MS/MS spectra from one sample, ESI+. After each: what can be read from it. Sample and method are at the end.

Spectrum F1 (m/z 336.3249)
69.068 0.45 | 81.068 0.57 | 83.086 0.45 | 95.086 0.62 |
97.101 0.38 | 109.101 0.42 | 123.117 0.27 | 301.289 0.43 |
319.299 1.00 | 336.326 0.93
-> Likely formula C22H41NO ([M+H]+, ion C22H42NO+). Estimated probability 0.93.

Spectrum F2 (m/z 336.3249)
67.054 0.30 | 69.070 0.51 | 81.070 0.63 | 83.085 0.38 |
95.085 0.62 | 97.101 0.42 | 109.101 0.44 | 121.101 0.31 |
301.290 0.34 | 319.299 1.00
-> No confident match or formula.

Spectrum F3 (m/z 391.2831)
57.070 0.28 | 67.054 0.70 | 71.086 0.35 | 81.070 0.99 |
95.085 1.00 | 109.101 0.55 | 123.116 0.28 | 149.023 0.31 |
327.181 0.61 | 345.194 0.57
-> Fragments: 95.085 C7H11+, 81.070 C6H9+, 67.054 C5H7+. The ion is C24H39O4+. Estimated probability 0.96.

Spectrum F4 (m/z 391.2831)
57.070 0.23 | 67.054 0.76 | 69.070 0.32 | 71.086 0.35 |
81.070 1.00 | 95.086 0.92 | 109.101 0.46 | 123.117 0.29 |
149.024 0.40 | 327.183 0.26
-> The ion is C24H39O4+. Estimated probability 0.96.

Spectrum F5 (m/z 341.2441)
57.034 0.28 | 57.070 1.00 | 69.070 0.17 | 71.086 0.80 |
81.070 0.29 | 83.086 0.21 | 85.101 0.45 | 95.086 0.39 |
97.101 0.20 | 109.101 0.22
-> The ion is C21H34NaO2+. Another ion of the same compound would help confirm this. Estimated probability 0.98.

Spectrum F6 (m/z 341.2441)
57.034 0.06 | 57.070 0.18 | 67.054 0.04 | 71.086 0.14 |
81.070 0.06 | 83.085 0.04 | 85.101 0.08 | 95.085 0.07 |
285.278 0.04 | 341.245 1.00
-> The ion is C21H34NaO2+. Another ion of the same compound would help confirm this. Estimated probability 0.98.

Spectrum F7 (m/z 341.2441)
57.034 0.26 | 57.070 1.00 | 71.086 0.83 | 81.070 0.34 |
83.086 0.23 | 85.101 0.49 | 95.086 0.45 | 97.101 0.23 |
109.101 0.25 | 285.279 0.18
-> The ion is C21H34NaO2+. Another ion of the same compound would help confirm this. Estimated probability 0.98.

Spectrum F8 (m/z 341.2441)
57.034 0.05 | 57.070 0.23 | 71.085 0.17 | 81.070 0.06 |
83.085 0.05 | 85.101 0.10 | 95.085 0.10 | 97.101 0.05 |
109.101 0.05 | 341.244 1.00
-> The ion is C21H34NaO2+. Another ion of the same compound would help confirm this. Estimated probability 0.98.
